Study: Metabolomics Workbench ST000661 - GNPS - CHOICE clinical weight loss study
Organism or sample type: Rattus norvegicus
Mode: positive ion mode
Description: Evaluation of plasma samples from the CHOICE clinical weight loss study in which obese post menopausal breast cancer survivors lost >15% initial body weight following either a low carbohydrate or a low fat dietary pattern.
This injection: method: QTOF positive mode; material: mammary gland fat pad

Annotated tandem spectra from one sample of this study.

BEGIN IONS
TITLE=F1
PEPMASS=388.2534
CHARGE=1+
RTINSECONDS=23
89.0619 17
133.0866 24 C6H13O3+ from *CCOCCOCCO
177.1125 14 C8H17O4+ from *CCOCCOCCOCCO
221.1374 3
265.1642 2
283.1759 3
327.2009 4
371.2288 100 C16H35O9+ (NH3 lost)
388.2555 55 C16H38NO9+ precursor
END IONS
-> Octaethylene glycol, OCCOCCOCCOCCOCCOCCOCCOCCO; C16H34O9, [M+NH4]+. No standard was run.
Chance of each structure for C16H34O9 [M+NH4]+: Octaethylene glycol, OCCOCCOCCOCCOCCOCCOCCOCCO: 92%; other: 8%

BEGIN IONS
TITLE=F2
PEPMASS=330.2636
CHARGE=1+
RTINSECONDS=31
67.0578 7
81.0726 7
95.0869 6
99.0813 5
109.1020 5 C8H13+
119.0868 6 C9H11+
121.1016 5
125.0956 5 C8H13O+
133.1000 6
135.1176 7 C10H15+
139.1124 5
141.1286 5
147.1154 5
149.1332 7 C11H17+
151.1127 7 C10H15O+
155.1064 15 C9H15O2+
161.1344 5
171.1010 20 C9H15O3+
173.1195 5
179.1432 7 C12H19O+
195.1386 19
211.1346 5
241.1980 5
259.2048 8 C18H27O+ (H9NO3 lost)
277.2161 78 C18H29O2+ (2 H2O + NH3 lost)
295.2273 100 C18H31O3+ (H2O + NH3 lost)
313.2364 22 C18H33O4+ (NH3 lost)
330.2644 34 C18H36NO4+ precursor
END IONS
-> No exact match. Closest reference: FA 18:1;O3 ([M+NH4]+ 348.2744), shifted by -18.0106 (-H2O). 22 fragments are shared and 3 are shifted. That gives C18H36NO4+. The formula is firmer than the structure.

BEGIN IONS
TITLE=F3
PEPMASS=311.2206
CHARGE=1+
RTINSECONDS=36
67.0554 2
81.0732 2
151.1134 4
153.1391 3
153.1559 2
159.1167 2
165.1266 2
195.1333 3
232.9790 3
251.2111 15
275.2009 9 C18H27O2+ (2 H2O lost)
292.2968 4
293.1824 3
293.2124 100 C18H29O3+ (H2O lost)
311.2244 25 C18H31O4+ precursor
END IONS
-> Ion C18H31O4+, likely [M+H]+ of C18H30O4; structure open.

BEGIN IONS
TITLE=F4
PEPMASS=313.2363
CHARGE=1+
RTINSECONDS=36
71.0518 4
79.0564 4
81.0721 4
83.0918 4
91.0562 7
93.0730 3
109.1021 5 C8H13+
117.0681 3
125.0982 2
127.1122 3
135.1171 4 C10H15+
141.1279 17 C9H17O+
149.0252 7
149.1327 3
151.1100 9
153.1270 4
163.1093 2
169.1240 9
171.1012 4 C9H15O3+
185.1005 5
195.1313 2
205.0886 7
241.1938 4
253.1558 7
259.2030 3
277.2181 38 C18H29O2+ (2 H2O lost)
295.2268 100 C18H31O3+ (H2O lost)
295.2534 4
END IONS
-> Composition C18H33O4+; not identified further. This ion alone may not settle the call.

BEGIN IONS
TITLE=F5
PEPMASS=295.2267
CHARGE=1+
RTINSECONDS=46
67.0566 6
69.0730 3
79.0563 5
81.0359 5
81.0721 5
91.0554 3
93.0717 5
95.0502 3
95.0866 4 C7H11+
105.0738 3
107.0855 4 C8H11+
121.1012 4 C9H13+
125.0954 2
133.1016 4 C10H13+
135.1172 7 C10H15+
147.1179 3
149.1336 3
151.1124 16 C10H15O+
161.1327 5 C12H17+
165.1257 4
175.1468 2
179.1438 14 C12H19O+
231.2091 7
235.1695 3
249.2244 3
259.2066 7 C18H27O+ (2 H2O lost)
277.2168 100 C18H29O2+ (H2O lost)
295.2285 33 C18H31O3+ precursor
END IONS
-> Ion C18H31O3+, likely [M+H]+ of C18H30O3; structure open.

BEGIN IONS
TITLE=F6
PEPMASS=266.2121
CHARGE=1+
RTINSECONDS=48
67.0581 1
79.0574 2
80.0513 1
81.0687 2
82.0675 1
91.0566 2
93.0714 1
94.0667 3
105.0693 1
106.0668 1
108.0824 3
118.0657 3 C8H8N+
119.0856 1
120.0841 1
122.0610 2 C7H8NO+
133.0654 1 C9H9O+
136.0764 14 C8H10NO+
150.1284 3 C10H16N+
154.0877 1 C8H12NO2+
161.1302 1
164.1413 1
166.1572 2
176.1435 1
178.1587 17 C12H20N+ (C4H8O2 lost)
188.1419 1
206.1551 12 C13H20NO+ (C3H8O lost)
224.1637 32 C13H22NO2+ (C3H6 lost)
266.2117 100 C16H28NO2+ precursor
END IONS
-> Composition C16H28NO2+; not identified further.

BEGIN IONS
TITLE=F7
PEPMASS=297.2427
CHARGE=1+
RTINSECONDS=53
55.0603 5
67.0572 7
69.0734 7
81.0724 10
93.0718 5
95.0868 12
99.0810 5 C6H11O+
107.0859 4 C8H11+
109.1024 4 C8H13+
121.0986 4
123.1179 8 C9H15+
125.0969 4 C8H13O+
127.0701 6
135.1160 14
147.1191 11
151.1104 5
153.1243 5
163.1483 4 C12H19+
165.1298 6
183.1362 19
233.2277 5 C17H29+ (CH2O2 + H2O lost)
243.2137 9
251.2352 16
261.2214 18 C18H29O+ (2 H2O lost)
279.2316 100 C18H31O2+ (H2O lost)
279.2566 5
281.0533 14
297.2430 72 C18H33O3+ precursor
END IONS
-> Composition C18H33O3+; not identified further.

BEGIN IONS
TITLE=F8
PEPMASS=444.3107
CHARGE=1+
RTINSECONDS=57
123.0456 18
136.0757 43 C8H10NO+
147.0459 10
165.0548 61 C9H9O3+
182.0812 79 C9H12NO3+
282.9552 5
349.0375 9
398.3050 11
444.3105 100 C27H42NO4+ precursor
END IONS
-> Level 3: C27H41NO4 | [M+H]+ | FA 18:2 amide of tyrosine or isomer.
